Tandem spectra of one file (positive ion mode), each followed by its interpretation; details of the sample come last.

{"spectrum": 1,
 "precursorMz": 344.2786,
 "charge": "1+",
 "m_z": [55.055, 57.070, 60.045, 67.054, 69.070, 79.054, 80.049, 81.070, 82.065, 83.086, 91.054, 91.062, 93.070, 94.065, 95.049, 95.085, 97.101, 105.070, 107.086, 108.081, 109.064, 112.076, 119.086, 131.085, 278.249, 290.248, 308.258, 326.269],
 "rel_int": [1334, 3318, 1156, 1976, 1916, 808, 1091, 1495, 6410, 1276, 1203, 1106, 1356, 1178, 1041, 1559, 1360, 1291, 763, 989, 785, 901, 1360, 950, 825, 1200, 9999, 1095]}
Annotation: Composition C19H38NO4+; not identified further. Retention 299 s.
Annotated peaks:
- 55.055 = C4H7+
- 57.070 = C4H9+
- 60.045 = C2H6NO+
- 67.054 = C5H7+
- 69.070 = C5H9+
- 79.054 = C6H7+
- 80.049 = C5H6N+
- 81.070 = C6H9+
- 82.065 = C5H8N+
- 83.086 = C6H11+
- 91.054 = C7H7+
- 93.070 = C7H9+
- 94.065 = C6H8N+
- 95.049 = C6H7O+
- 95.085 = C7H11+
- 97.101 = C7H13+
- 105.070 = C8H9+
- 107.086 = C8H11+
- 108.081 = C7H10N+
- 109.064 = C7H9O+
- 112.076 = C6H10NO+
- 119.086 = C9H11+
- 131.085 = C10H11+
- 278.249 = C18H32NO+ loss of CH6O3
- 290.248 = C19H32NO+ loss of 3 H2O
- 308.258 = C19H34NO2+ loss of 2 H2O
- 326.269 = C19H36NO3+ loss of H2O

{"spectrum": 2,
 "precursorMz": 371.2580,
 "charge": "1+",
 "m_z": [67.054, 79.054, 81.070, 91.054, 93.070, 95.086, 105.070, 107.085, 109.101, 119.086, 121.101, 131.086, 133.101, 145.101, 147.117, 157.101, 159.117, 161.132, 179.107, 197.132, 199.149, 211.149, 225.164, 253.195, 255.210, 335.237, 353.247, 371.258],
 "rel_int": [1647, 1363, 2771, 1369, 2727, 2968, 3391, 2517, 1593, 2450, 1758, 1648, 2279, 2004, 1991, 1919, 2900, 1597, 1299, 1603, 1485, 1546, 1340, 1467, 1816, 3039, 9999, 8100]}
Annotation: Level 3: related to the [M+H-H2O]+ ion of 9-acetyl-17-hydroxy-10,14-dimethyl-20-oxahexacyclo[11.9.0.0<2,10>.0<4,9>.0<14, 19>.0<19,21>]docosane, CC(=O)C12CCCCC1CC1C3CC4OC45CC(O)CCC5(C)C3CCC12C, with +O -CH2 (+1.9793 Da). That gives C24H35O3+. The link is tentative. Retention 300 s.
Annotated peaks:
- 67.054 = C5H7+
- 79.054 = C6H7+
- 81.070 = C6H9+
- 91.054 = C7H7+
- 93.070 = C7H9+
- 95.086 = C7H11+
- 105.070 = C8H9+
- 107.085 = C8H11+
- 109.101 = C8H13+
- 119.086 = C9H11+
- 121.101 = C9H13+
- 131.086 = C10H11+
- 133.101 = C10H13+
- 145.101 = C11H13+
- 147.117 = C11H15+
- 157.101 = C12H13+
- 159.117 = C12H15+
- 161.132 = C12H17+
- 179.107 = C11H15O2+ loss of C13H20O
- 197.132 = C15H17+ loss of C9H18O3
- 199.149 = C15H19+ loss of C9H16O3
- 211.149 = C16H19+ loss of C8H16O3
- 225.164 = C17H21+ loss of C7H14O3
- 335.237 = C24H31O+ loss of 2 H2O
- 353.247 = C24H33O2+ loss of H2O
- 371.258 = precursor

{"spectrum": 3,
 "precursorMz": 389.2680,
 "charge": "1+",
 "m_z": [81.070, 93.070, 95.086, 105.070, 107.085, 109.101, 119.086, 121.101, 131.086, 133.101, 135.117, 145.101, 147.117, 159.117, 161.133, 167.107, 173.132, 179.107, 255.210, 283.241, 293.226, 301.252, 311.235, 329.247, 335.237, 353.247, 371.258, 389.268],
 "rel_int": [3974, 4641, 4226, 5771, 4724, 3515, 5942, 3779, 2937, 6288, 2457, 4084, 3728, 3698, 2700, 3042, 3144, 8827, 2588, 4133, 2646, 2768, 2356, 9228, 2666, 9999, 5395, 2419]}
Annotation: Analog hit: 9-acetyl-17-hydroxy-10,14-dimethyl-20-oxahexacyclo[11.9.0.0<2,10>.0<4,9>.0<14, 19>.0<19,21>]docosane | CC(=O)C12CCCCC1CC1C3CC4OC45CC(O)CCC5(C)C3CCC12C | [M+H]+ | delta +1.9793 | +O -CH2. Formula C24H36O4, [M+H]+. The scaffold is a hypothesis. Retention 301 s.
Annotated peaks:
- 81.070 = C6H9+
- 93.070 = C7H9+
- 95.086 = C7H11+
- 105.070 = C8H9+
- 107.085 = C8H11+
- 109.101 = C8H13+
- 119.086 = C9H11+
- 121.101 = C9H13+
- 131.086 = C10H11+
- 133.101 = C10H13+
- 135.117 = C10H15+
- 145.101 = C11H13+
- 147.117 = C11H15+
- 159.117 = C12H15+
- 161.133 = C12H17+
- 173.132 = C13H17+
- 179.107 = C11H15O2+
- 335.237 = C24H31O+ loss of 3 H2O
- 353.247 = C24H33O2+ loss of 2 H2O
- 371.258 = C24H35O3+ loss of H2O
- 389.268 = precursor

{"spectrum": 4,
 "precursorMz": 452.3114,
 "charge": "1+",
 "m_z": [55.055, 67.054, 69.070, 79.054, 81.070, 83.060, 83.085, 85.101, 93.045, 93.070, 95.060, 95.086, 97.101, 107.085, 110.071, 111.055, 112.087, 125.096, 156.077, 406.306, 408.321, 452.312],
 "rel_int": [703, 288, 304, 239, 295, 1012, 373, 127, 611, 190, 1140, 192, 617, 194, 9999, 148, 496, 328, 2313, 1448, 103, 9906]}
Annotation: C24H42N3O5+; most likely C24H41N3O5 as [M+H]+. No structure assigned. Likely class: Carboxylic acids and derivatives. Retention 305 s.
Annotated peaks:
- 55.055 = C4H7+
- 83.060 = C4H7N2+
- 93.045 = C5H5N2+
- 95.060 = C5H7N2+
- 97.101 = C7H13+
- 110.071 = C5H8N3+
- 112.087 = C5H10N3+
- 156.077 = C6H10N3O2+
- 406.306 = C23H40N3O3+ loss of CH2O2
- 452.312 = precursor
Structure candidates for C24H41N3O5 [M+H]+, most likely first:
- O=C(O)CCCCCCCCCCCCCCCCC(=O)NC(Cc1cnc[nH]1)C(=O)O (in silico) (9%)
- O=C(CCCCCCCC1OC1CCCCCCCCO)NC(Cc1cnc[nH]1)C(=O)O (in silico) (5%)
- other (86%)

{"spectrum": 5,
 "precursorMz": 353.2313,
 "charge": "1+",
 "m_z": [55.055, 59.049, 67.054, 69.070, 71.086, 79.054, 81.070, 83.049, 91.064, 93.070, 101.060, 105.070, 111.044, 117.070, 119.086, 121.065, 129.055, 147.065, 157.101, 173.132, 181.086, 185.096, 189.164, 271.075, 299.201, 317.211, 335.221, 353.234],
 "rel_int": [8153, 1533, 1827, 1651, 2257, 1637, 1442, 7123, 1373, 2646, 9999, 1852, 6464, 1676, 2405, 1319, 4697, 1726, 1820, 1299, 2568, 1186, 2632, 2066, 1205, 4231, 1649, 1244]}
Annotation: Composition C20H33O5+; not identified further. Retention 307 s.
Annotated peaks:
- 55.055 = C4H7+
- 59.049 = C3H7O+
- 67.054 = C5H7+
- 69.070 = C5H9+
- 71.086 = C5H11+
- 79.054 = C6H7+
- 81.070 = C6H9+
- 83.049 = C5H7O+
- 93.070 = C7H9+
- 101.060 = C5H9O2+
- 105.070 = C8H9+
- 111.044 = C6H7O2+
- 117.070 = C9H9+
- 119.086 = C9H11+
- 121.065 = C8H9O+
- 129.055 = C6H9O3+
- 147.065 = C6H11O4+
- 157.101 = C12H13+ loss of C8H20O5
- 173.132 = C13H17+ loss of C7H16O5
- 181.086 = C10H13O3+ loss of C10H20O2
- 185.096 = C13H13O+ loss of C7H20O4
- 189.164 = C14H21+ loss of C6H12O5
- 299.201 = C20H27O2+ loss of 3 H2O
- 317.211 = C20H29O3+ loss of 2 H2O
- 335.221 = C20H31O4+ loss of H2O
- 353.234 = precursor

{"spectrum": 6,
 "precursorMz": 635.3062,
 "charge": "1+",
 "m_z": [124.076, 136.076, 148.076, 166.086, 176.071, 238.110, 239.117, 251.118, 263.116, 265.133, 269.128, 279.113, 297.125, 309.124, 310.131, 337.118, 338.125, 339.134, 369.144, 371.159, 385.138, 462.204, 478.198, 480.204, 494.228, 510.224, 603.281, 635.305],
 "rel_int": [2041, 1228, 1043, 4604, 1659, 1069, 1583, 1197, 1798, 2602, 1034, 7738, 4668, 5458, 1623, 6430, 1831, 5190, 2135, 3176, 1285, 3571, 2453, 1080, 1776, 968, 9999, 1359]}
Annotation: C34H43N4O8+; most likely C34H42N4O8 as [M+H]+. No structure assigned. Likely class: Tetrapyrroles and derivatives. Retention 309 s.
Annotated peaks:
- 124.076 = C7H10NO+
- 136.076 = C8H10NO+
- 148.076 = C9H10NO+
- 166.086 = C9H12NO2+
- 176.071 = C10H10NO2+
- 238.110 = C15H14N2O+•
- 251.118 = C16H15N2O+
- 263.116 = C14H17NO4+•
- 265.133 = C17H17N2O+
- 269.128 = C16H17N2O2+
- 279.113 = C17H15N2O2+
- 297.125 = C20H15N3+•
- 309.124 = C18H17N2O3+
- 310.131 = C18H18N2O3+•
- 337.118 = C19H17N2O4+
- 338.125 = C19H18N2O4+•
- 339.134 = C19H19N2O4+
- 369.144 = C20H21N2O5+
- 371.159 = C20H23N2O5+
- 385.138 = C20H21N2O6+
- 478.198 = C26H28N3O6+ loss of C8H15NO2
- 494.228 = C27H32N3O6+ loss of C7H11NO2
- 510.224 = C27H32N3O7+ loss of C7H11NO
- 603.281 = C33H39N4O7+ loss of CH4O
- 635.305 = precursor
Structure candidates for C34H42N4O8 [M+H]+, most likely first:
- CCC1=C(C)C(=O)NC1Cc1[nH]c2c(c1C)C(=O)C(C(=O)OC)C2c1[nH]c(CC2NC(=O)C(CCO)=C2C)c(C)c1CCC(=O)O (in silico) (7%)
- C=CC1=C(C)C(Cc2[nH]c(C3c4[nH]c(CC5NC(=O)C(C)C5CCO)c(C)c4C(=O)C3C(=O)OC)c(CCC(=O)O)c2C)NC1=O (in silico) (3%)
- other (90%)

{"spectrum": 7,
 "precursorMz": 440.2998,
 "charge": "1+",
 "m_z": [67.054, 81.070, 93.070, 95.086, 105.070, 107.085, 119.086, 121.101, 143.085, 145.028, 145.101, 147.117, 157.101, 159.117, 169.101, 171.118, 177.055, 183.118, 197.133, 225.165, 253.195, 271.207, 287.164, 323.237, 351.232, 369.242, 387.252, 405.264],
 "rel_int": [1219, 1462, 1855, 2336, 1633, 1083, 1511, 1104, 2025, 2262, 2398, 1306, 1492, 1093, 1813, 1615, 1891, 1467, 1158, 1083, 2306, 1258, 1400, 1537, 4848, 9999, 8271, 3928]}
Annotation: C24H42NO6+; most likely C24H38O6 as [M+NH4]+. No structure assigned. Retention 314 s.
Annotated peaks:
- 67.054 = C5H7+
- 81.070 = C6H9+
- 93.070 = C7H9+
- 95.086 = C7H11+
- 105.070 = C8H9+
- 107.085 = C8H11+
- 119.086 = C9H11+
- 121.101 = C9H13+
- 143.085 = C11H11+
- 145.028 = C9H5O2+
- 145.101 = C11H13+
- 147.117 = C11H15+
- 157.101 = C12H13+
- 159.117 = C12H15+
- 169.101 = C13H13+
- 177.055 = C10H9O3+
- 183.118 = C14H15+
- 197.133 = C15H17+
- 323.237 = C23H31O+ loss of CH11NO5
- 351.232 = C24H31O2+ loss of H11NO4
- 369.242 = C24H33O3+ loss of H9NO3
- 387.252 = C24H35O4+ loss of 2 H2O + NH3
- 405.264 = C24H37O5+ loss of H2O + NH3
Structure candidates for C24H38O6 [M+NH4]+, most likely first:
- CC(CCC(=O)O)C1CCC2C3C(O)CC4CC(O)CCC4(C)C3C(=O)C(O)C12C (18%)
- CC(CCC(=O)O)C1CCC2C3C(=O)C(O)C4CC(O)CCC4(C)C3CC(O)C12C (6%)
- CC(CCC(=O)O)C1CCC2C3C(O)CC4CC(O)CCC4(C)C3CC(=O)OC12C (6%)
- other (70%)

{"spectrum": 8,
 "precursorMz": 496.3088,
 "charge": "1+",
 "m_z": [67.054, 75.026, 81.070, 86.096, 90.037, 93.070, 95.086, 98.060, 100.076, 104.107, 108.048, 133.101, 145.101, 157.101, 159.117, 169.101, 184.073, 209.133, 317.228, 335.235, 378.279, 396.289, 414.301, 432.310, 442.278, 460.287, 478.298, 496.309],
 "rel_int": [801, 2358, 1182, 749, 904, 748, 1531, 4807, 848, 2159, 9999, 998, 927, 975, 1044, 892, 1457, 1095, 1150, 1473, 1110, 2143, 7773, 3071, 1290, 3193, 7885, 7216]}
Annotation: Composition C27H46NO5S+; not identified further. Likely class: Steroids and steroid derivatives. Retention 314 s.
Annotated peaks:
- 67.054 = C5H7+
- 75.026 = C3H7S+
- 81.070 = C6H9+
- 86.096 = C5H12N+
- 90.037 = C3H8NS+
- 93.070 = C7H9+
- 95.086 = C7H11+
- 98.060 = C5H8NO+
- 100.076 = C5H10NO+
- 104.107 = C5H14NO+
- 108.048 = C3H10NOS+
- 133.101 = C10H13+
- 145.101 = C11H13+
- 157.101 = C12H13+
- 159.117 = C12H15+
- 169.101 = C13H13+
- 184.073 = C9H12O4+•
- 209.133 = C16H17+
- 317.228 = C24H29+ loss of C3H17NO5S
- 378.279 = C26H36NO+ loss of CH10O4S
- 396.289 = C26H38NO2+ loss of CH8O3S
- 414.301 = C26H40NO3+ loss of CH6O2S
- 432.310 = C26H42NO4+ loss of CH4OS
- 442.278 = C27H40NO2S+ loss of 3 H2O
- 460.287 = C27H42NO3S+ loss of 2 H2O
- 478.298 = C27H44NO4S+ loss of H2O
- 496.309 = precursor

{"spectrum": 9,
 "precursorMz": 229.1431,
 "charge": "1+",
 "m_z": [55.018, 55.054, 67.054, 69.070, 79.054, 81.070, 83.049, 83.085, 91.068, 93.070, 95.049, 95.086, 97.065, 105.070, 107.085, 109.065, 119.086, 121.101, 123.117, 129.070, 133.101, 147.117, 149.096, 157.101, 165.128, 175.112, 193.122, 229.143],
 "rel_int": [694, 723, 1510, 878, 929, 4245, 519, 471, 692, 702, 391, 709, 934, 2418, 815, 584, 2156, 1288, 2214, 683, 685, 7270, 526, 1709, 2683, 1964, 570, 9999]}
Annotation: C12H20O4, seen as [M+H]+: FA 12:2;O2. Compound class: fatty acid. Retention 314 s.
Annotated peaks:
- 55.018 = C3H3O+ loss of C9H18O3
- 55.054 = C4H7+ loss of C8H14O4
- 67.054 = C5H7+ loss of C7H14O4
- 69.070 = C5H9+ loss of C7H12O4
- 79.054 = C6H7+ loss of C6H14O4
- 81.070 = C6H9+ loss of C6H12O4
- 83.049 = C5H7O+ loss of C7H14O3
- 83.085 = C6H11+ loss of C6H10O4
- 93.070 = C7H9+ loss of C5H12O4
- 95.049 = C6H7O+ loss of C6H14O3
- 95.086 = C7H11+ loss of C5H10O4
- 97.065 = C6H9O+ loss of C6H12O3
- 105.070 = C8H9+ loss of C4H12O4
- 107.085 = C8H11+ loss of C4H10O4
- 109.065 = C7H9O+ loss of C5H12O3
- 119.086 = C9H11+ loss of C3H10O4
- 121.101 = C9H13+ loss of C3H8O4
- 123.117 = C9H15+ loss of C3H6O4
- 129.070 = C10H9+ loss of C2H12O4
- 133.101 = C10H13+ loss of C2H8O4
- 147.117 = C11H15+ loss of CH6O4
- 157.101 = C12H13+ loss of H8O4
- 165.128 = C11H17O+ loss of CH2O2 + H2O
- 175.112 = C12H15O+ loss of 3 H2O
- 193.122 = C12H17O2+ loss of 2 H2O
- 229.143 = precursor

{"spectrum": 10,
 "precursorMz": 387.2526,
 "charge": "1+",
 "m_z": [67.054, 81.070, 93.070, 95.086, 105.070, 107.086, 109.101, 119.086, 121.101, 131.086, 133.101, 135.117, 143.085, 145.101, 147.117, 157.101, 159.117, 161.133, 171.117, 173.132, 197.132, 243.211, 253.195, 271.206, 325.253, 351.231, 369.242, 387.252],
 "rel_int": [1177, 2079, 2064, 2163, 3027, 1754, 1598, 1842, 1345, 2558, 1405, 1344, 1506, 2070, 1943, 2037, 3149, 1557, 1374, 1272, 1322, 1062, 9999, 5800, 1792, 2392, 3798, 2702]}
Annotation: Composition C24H35O4+; not identified further. Likely class: Steroids and steroid derivatives. Retention 315 s.
Annotated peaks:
- 67.054 = C5H7+
- 81.070 = C6H9+
- 93.070 = C7H9+
- 95.086 = C7H11+
- 105.070 = C8H9+
- 107.086 = C8H11+
- 109.101 = C8H13+
- 119.086 = C9H11+
- 121.101 = C9H13+
- 131.086 = C10H11+
- 133.101 = C10H13+
- 135.117 = C10H15+
- 143.085 = C11H11+
- 145.101 = C11H13+
- 147.117 = C11H15+
- 157.101 = C12H13+
- 159.117 = C12H15+
- 161.133 = C12H17+
- 171.117 = C13H15+
- 173.132 = C13H17+
- 197.132 = C15H17+ loss of C9H18O4
- 243.211 = C18H27+ loss of C6H8O4
- 253.195 = C19H25+ loss of C5H10O4
- 271.206 = C19H27O+ loss of C5H8O3
- 325.253 = C23H33O+ loss of CH2O3
- 351.231 = C24H31O2+ loss of 2 H2O
- 369.242 = C24H33O3+ loss of H2O
- 387.252 = precursor

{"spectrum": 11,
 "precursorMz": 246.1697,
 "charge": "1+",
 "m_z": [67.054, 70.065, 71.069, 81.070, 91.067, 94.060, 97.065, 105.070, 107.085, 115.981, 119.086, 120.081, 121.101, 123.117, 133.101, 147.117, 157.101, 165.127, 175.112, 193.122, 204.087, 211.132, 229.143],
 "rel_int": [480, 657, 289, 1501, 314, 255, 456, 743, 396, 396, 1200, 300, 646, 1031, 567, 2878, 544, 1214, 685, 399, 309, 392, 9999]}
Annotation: Composition C12H24NO4+; not identified further. Likely class: Fatty Acyls. Retention 317 s.
Annotated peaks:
- 67.054 = C5H7+ loss of C7H17NO4
- 81.070 = C6H9+ loss of C6H15NO4
- 97.065 = C6H9O+ loss of C6H15NO3
- 105.070 = C8H9+ loss of C4H15NO4
- 119.086 = C9H11+ loss of C3H13NO4
- 121.101 = C9H13+ loss of C3H11NO4
- 123.117 = C9H15+ loss of C3H9NO4
- 133.101 = C10H13+ loss of C2H11NO4
- 147.117 = C11H15+ loss of CH9NO4
- 157.101 = C12H13+ loss of H11NO4
- 165.127 = C11H17O+ loss of CH7NO3
- 175.112 = C12H15O+ loss of H9NO3
- 229.143 = C12H21O4+ loss of NH3

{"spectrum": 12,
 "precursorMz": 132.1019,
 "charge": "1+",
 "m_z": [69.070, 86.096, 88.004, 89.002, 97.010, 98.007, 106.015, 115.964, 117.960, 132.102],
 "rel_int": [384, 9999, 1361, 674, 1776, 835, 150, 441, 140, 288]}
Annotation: C6H14NO2+; most likely C6H13NO2 as [M+H]+. No structure assigned. Likely class: Carboxylic acids and derivatives. Retention 317 s.
Annotated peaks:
- 86.096 = C5H12N+ loss of CH2O2
- 132.102 = precursor
Structure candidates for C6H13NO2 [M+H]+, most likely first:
- Leucine, CC(C)CC(N)C(=O)O (13%)
- Isoleucine, CCC(C)C(N)C(=O)O (6%)
- Norleucine, CCCCC(N)C(=O)O (4%)
- other (77%)

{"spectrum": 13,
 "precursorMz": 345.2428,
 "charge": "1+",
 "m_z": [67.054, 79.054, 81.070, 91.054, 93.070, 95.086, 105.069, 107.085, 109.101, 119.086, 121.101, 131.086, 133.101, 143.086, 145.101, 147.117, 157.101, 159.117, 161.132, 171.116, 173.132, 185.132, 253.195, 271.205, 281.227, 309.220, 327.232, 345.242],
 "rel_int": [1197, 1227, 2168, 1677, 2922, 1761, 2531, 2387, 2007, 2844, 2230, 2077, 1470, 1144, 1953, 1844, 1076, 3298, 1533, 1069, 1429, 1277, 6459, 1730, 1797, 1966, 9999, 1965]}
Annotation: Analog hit: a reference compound | CC1(C(=O)O)CCCC2(C)C1CCC13CC(CCC21)C1(CO)OC31 | [M+H-H2O]+ | delta +28.0313 | +C2H4. Ion formula C22H33O3+. The scaffold is a hypothesis. Retention 318 s.
Annotated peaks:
- 79.054 = C6H7+
- 81.070 = C6H9+
- 91.054 = C7H7+
- 93.070 = C7H9+
- 95.086 = C7H11+
- 105.069 = C8H9+
- 107.085 = C8H11+
- 109.101 = C8H13+
- 119.086 = C9H11+
- 121.101 = C9H13+
- 131.086 = C10H11+
- 133.101 = C10H13+
- 143.086 = C11H11+
- 145.101 = C11H13+
- 147.117 = C11H15+ loss of C11H18O3
- 157.101 = C12H13+ loss of C10H20O3
- 159.117 = C12H15+ loss of C10H18O3
- 161.132 = C12H17+ loss of C10H16O3
- 171.116 = C13H15+ loss of C9H18O3
- 173.132 = C13H17+ loss of C9H16O3
- 185.132 = C14H17+ loss of C8H16O3
- 253.195 = C19H25+ loss of C3H8O3
- 271.205 = C19H27O+ loss of C3H6O2
- 281.227 = C21H29+ loss of CH2O2 + H2O
- 327.232 = C22H31O2+ loss of H2O
- 345.242 = precursor

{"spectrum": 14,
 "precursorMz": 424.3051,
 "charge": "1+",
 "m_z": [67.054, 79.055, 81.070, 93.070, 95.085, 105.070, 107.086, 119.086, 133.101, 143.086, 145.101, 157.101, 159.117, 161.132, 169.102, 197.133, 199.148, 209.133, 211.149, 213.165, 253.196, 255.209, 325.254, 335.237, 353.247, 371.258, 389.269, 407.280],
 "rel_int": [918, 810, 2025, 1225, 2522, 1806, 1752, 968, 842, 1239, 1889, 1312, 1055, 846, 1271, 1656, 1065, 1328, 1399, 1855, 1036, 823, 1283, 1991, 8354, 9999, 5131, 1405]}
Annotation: [M+NH4]+ of C24H38O5. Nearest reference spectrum 3-Dehydrocholic acid, C1(O)CC2C(C(O)CC3CC(=O)CCC32C)C2CCC(C(C)CCC(=O)O)C12C; the fit is partial, so an isomer is as likely. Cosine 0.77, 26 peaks. Retention 318 s.
Annotated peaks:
- 67.054 = C5H7+
- 79.055 = C6H7+
- 81.070 = C6H9+
- 93.070 = C7H9+
- 95.085 = C7H11+
- 105.070 = C8H9+
- 107.086 = C8H11+
- 119.086 = C9H11+
- 133.101 = C10H13+
- 143.086 = C11H11+
- 145.101 = C11H13+
- 157.101 = C12H13+
- 159.117 = C12H15+
- 169.102 = C13H13+
- 197.133 = C15H17+
- 199.148 = C15H19+
- 211.149 = C16H19+
- 335.237 = C24H31O+ loss of H11NO4
- 353.247 = C24H33O2+ loss of H9NO3
- 371.258 = C24H35O3+ loss of 2 H2O + NH3

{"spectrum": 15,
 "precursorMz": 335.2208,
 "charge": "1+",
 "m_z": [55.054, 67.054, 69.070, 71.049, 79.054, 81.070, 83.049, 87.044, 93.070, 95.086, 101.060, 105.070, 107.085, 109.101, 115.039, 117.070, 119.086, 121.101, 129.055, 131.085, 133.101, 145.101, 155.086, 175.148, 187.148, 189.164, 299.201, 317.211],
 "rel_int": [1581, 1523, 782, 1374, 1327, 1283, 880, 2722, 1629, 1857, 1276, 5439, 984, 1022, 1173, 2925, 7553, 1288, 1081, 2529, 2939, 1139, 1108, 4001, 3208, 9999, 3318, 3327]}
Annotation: Composition C20H31O4+; not identified further. Retention 318 s.
Annotated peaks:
- 55.054 = C4H7+
- 67.054 = C5H7+
- 69.070 = C5H9+
- 71.049 = C4H7O+
- 79.054 = C6H7+
- 81.070 = C6H9+
- 83.049 = C5H7O+
- 87.044 = C4H7O2+
- 93.070 = C7H9+
- 95.086 = C7H11+
- 101.060 = C5H9O2+
- 105.070 = C8H9+
- 107.085 = C8H11+
- 109.101 = C8H13+
- 115.039 = C5H7O3+
- 117.070 = C9H9+
- 119.086 = C9H11+
- 121.101 = C9H13+
- 129.055 = C6H9O3+
- 131.085 = C10H11+
- 133.101 = C10H13+
- 145.101 = C11H13+ loss of C9H18O4
- 155.086 = C12H11+ loss of C8H20O4
- 175.148 = C13H19+ loss of C7H12O4
- 187.148 = C14H19+ loss of C6H12O4
- 189.164 = C14H21+ loss of C6H10O4
- 299.201 = C20H27O2+ loss of 2 H2O
- 317.211 = C20H29O3+ loss of H2O

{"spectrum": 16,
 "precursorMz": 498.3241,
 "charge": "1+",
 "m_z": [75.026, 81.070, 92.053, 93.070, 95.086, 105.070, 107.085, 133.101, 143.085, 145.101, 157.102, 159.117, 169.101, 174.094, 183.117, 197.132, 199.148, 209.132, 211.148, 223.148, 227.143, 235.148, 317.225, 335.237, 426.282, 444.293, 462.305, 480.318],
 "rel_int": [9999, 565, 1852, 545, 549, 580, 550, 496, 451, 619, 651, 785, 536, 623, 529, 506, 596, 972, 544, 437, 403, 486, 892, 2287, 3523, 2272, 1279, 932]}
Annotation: C27H48NO5S+; most likely C27H47NO5S as [M+H]+. No structure assigned. Retention 319 s.
Annotated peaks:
- 75.026 = C3H7S+
- 81.070 = C6H9+
- 92.053 = C3H10NS+
- 93.070 = C7H9+
- 95.086 = C7H11+
- 105.070 = C8H9+
- 107.085 = C8H11+
- 133.101 = C10H13+
- 143.085 = C11H11+
- 145.101 = C11H13+
- 157.102 = C12H13+
- 159.117 = C12H15+
- 169.101 = C13H13+
- 174.094 = C8H16NOS+
- 183.117 = C14H15+
- 197.132 = C15H17+
- 199.148 = C15H19+
- 209.132 = C16H17+
- 211.148 = C16H19+
- 223.148 = C17H19+
- 227.143 = C16H19O+
- 235.148 = C18H19+
- 317.225 = C24H29+ loss of C3H19NO5S
- 335.237 = C24H31O+ loss of C3H17NO4S
- 426.282 = C27H40NOS+ loss of H8O4
- 444.293 = C27H42NO2S+ loss of 3 H2O
- 462.305 = C27H44NO3S+ loss of 2 H2O
Structure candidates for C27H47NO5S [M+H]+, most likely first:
- CSCCNC(=O)CCC(C)C1CCC2C3C(O)C(O)C4CC(O)CCC4(C)C3CC(O)C12C (in silico) (14%)
- CSCCNC(=O)CCC(C)C1CCC2C3C(O)CC4(O)CC(O)CCC4(C)C3CC(O)C12C (in silico) (3%)
- other (83%)

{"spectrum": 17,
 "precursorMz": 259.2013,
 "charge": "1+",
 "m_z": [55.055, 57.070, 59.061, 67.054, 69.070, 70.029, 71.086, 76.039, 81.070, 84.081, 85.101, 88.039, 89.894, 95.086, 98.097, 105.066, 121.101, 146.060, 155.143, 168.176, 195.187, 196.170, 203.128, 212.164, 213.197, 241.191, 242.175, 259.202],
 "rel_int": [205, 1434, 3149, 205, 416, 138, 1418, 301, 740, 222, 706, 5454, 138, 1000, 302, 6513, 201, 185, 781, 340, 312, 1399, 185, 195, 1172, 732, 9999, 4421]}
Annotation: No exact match. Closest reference: Asn-C10:0, CCCCCCCCCC(=O)NC(CC(N)=O)C(=O)O ([M+H]+ 287.1965), shifted by -27.9949 (-CO). Ion C13H27N2O3+, neutral C13H26N2O3. The scaffold is a hypothesis. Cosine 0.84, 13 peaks. Retention 320 s.
Annotated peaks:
- 57.070 = C4H9+
- 59.061 = C2H7N2+
- 67.054 = C5H7+ loss of C8H20N2O3
- 69.070 = C5H9+ loss of C8H18N2O3
- 70.029 = C3H4NO+ loss of C10H23NO2
- 71.086 = C5H11+ loss of C8H16N2O3
- 81.070 = C6H9+ loss of C7H18N2O3
- 85.101 = C6H13+ loss of C7H14N2O3
- 88.039 = C3H6NO2+ loss of C10H21NO
- 95.086 = C7H11+ loss of C6H16N2O3
- 105.066 = C3H9N2O2+ loss of C10H18O
- 155.143 = C10H19O+ loss of C3H8N2O2
- 242.175 = C13H24NO3+ loss of NH3
- 259.202 = precursor

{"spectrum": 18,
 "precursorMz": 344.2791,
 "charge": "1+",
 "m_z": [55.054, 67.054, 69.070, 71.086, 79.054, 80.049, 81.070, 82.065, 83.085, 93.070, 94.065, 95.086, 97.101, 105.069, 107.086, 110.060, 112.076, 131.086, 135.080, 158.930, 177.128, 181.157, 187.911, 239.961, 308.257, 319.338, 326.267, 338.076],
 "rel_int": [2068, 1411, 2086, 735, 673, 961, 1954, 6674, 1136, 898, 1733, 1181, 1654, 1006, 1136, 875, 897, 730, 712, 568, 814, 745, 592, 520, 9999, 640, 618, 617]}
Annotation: Composition C19H38NO4+; not identified further. Retention 321 s.
Annotated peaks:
- 55.054 = C4H7+
- 67.054 = C5H7+
- 69.070 = C5H9+
- 71.086 = C5H11+
- 79.054 = C6H7+
- 80.049 = C5H6N+
- 81.070 = C6H9+
- 82.065 = C5H8N+
- 83.085 = C6H11+
- 93.070 = C7H9+
- 94.065 = C6H8N+
- 95.086 = C7H11+
- 97.101 = C7H13+
- 105.069 = C8H9+
- 107.086 = C8H11+
- 110.060 = C6H8NO+
- 112.076 = C6H10NO+
- 131.086 = C10H11+
- 135.080 = C9H11O+
- 177.128 = C12H17O+ loss of C7H21NO3
- 308.257 = C19H34NO2+ loss of 2 H2O

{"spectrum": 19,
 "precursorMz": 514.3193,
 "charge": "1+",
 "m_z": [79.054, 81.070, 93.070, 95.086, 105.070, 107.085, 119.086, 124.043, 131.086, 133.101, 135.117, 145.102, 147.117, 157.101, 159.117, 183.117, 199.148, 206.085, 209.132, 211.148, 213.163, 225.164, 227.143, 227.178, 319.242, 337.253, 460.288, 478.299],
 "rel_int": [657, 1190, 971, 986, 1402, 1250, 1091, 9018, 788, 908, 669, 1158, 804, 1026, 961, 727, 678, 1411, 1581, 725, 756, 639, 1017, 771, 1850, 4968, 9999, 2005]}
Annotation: C27H48NO6S+; most likely C27H47NO6S as [M+H]+. No structure assigned. Likely class: Steroids and steroid derivatives. Retention 322 s.
Annotated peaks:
- 79.054 = C6H7+
- 81.070 = C6H9+
- 93.070 = C7H9+
- 95.086 = C7H11+
- 105.070 = C8H9+
- 107.085 = C8H11+
- 119.086 = C9H11+
- 124.043 = C3H10NO2S+
- 131.086 = C10H11+
- 133.101 = C10H13+
- 135.117 = C10H15+
- 145.102 = C11H13+
- 147.117 = C11H15+
- 157.101 = C12H13+
- 159.117 = C12H15+
- 183.117 = C14H15+
- 199.148 = C15H19+
- 206.085 = C8H16NO3S+
- 209.132 = C16H17+
- 211.148 = C16H19+
- 213.163 = C16H21+
- 225.164 = C17H21+
- 227.143 = C16H19O+
- 319.242 = C24H31+ loss of C3H17NO6S
- 337.253 = C24H33O+ loss of C3H15NO5S
- 460.288 = C27H42NO3S+ loss of 3 H2O
- 478.299 = C27H44NO4S+ loss of 2 H2O
Structure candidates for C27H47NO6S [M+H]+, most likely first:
- CC(CCC(=O)NCCS(C)(=O)=O)C1CCC2C3C(O)CC4CC(O)CCC4(C)C3CC(O)C12C (45%)
- CC(CCC(=O)NCCS(C)(=O)=O)C1CCC2C3C(O)C(O)C4CC(O)CCC4(C)C3CCC12C (in silico) (4%)
- other (51%)

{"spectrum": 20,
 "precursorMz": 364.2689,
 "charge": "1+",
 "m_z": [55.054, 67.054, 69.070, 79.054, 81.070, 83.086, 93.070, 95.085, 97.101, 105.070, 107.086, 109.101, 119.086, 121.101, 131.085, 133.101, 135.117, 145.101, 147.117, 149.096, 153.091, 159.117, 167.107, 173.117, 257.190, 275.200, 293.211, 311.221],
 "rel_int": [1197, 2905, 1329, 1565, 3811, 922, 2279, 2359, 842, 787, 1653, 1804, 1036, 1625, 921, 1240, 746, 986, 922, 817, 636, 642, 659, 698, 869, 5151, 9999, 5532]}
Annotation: C18H38NO6+; most likely C18H34O6 as [M+NH4]+. No structure assigned. Likely class: Fatty Acyls. Retention 322 s.
Annotated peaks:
- 55.054 = C4H7+
- 67.054 = C5H7+
- 69.070 = C5H9+
- 79.054 = C6H7+
- 81.070 = C6H9+
- 83.086 = C6H11+
- 93.070 = C7H9+
- 95.085 = C7H11+
- 97.101 = C7H13+
- 105.070 = C8H9+
- 107.086 = C8H11+
- 109.101 = C8H13+
- 119.086 = C9H11+
- 121.101 = C9H13+
- 131.085 = C10H11+
- 133.101 = C10H13+
- 135.117 = C10H15+
- 145.101 = C11H13+
- 147.117 = C11H15+
- 149.096 = C10H13O+
- 153.091 = C9H13O2+
- 159.117 = C12H15+
- 167.107 = C10H15O2+ loss of C8H23NO4
- 173.117 = C9H17O3+ loss of C9H21NO3
- 275.200 = C18H27O2+ loss of H11NO4
- 293.211 = C18H29O3+ loss of H9NO3
- 311.221 = C18H31O4+ loss of 2 H2O + NH3
Structure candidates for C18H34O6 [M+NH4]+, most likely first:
- Phloionic acid, O=C(O)CCCCCCCC(O)C(O)CCCCCCCC(=O)O (46%)
- other (54%)

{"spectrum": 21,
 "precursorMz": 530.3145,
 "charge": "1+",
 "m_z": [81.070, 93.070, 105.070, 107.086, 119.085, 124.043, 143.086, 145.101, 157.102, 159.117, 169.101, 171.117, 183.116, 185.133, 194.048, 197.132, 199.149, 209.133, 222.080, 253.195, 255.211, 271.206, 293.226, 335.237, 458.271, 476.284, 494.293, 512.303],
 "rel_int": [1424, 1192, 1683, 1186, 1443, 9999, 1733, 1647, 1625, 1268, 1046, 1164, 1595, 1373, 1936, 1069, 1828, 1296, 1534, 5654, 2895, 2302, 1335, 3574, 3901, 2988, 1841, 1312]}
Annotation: C27H48NO7S+; most likely C27H47NO7S as [M+H]+. No structure assigned. Likely class: Steroids and steroid derivatives. Retention 322 s.
Annotated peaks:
- 81.070 = C6H9+
- 93.070 = C7H9+
- 105.070 = C8H9+
- 107.086 = C8H11+
- 119.085 = C9H11+
- 124.043 = C3H10NO2S+
- 143.086 = C11H11+
- 145.101 = C11H13+
- 157.102 = C12H13+
- 159.117 = C12H15+
- 169.101 = C13H13+
- 171.117 = C13H15+
- 183.116 = C14H15+
- 185.133 = C14H17+
- 194.048 = C6H12NO4S+
- 197.132 = C15H17+
- 199.149 = C15H19+
- 209.133 = C16H17+
- 222.080 = C8H16NO4S+
- 253.195 = C19H25+
- 255.211 = C19H27+
- 271.206 = C19H27O+
- 335.237 = C24H31O+ loss of C3H17NO6S
- 458.271 = C27H40NO3S+ loss of H8O4
- 476.284 = C27H42NO4S+ loss of 3 H2O
- 494.293 = C27H44NO5S+ loss of 2 H2O
- 512.303 = C27H46NO6S+ loss of H2O

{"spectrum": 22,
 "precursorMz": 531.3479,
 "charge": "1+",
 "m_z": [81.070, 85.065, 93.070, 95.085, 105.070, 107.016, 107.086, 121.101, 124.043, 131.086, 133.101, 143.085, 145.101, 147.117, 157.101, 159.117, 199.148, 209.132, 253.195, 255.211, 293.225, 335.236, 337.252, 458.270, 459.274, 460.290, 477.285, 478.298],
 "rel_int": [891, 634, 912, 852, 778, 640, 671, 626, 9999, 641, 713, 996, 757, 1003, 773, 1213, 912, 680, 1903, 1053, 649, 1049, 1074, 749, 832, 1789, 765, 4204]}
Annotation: Formula only (level 4): C27H47NO6S, [M+NH4]+. Retention 322 s.
Annotated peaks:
- 81.070 = C6H9+
- 85.065 = C5H9O+
- 93.070 = C7H9+
- 95.085 = C7H11+
- 105.070 = C8H9+
- 107.016 = C3H7O2S+
- 107.086 = C8H11+
- 121.101 = C9H13+
- 124.043 = C3H10NO2S+
- 131.086 = C10H11+
- 133.101 = C10H13+
- 143.085 = C11H11+
- 145.101 = C11H13+
- 147.117 = C11H15+
- 157.101 = C12H13+
- 159.117 = C12H15+
- 199.148 = C15H19+
- 253.195 = C19H25+
- 255.211 = C19H27+
- 293.225 = C14H33N2O2S+
- 478.298 = C27H44NO4S+ loss of 2 H2O + NH3

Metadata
Sample origin: Mus musculus
Mass spectrometer: Q Exactive
Run details: material: cecum; extract: 70% methanol
Dataset: BAAT knockout mouse metabolome
Repository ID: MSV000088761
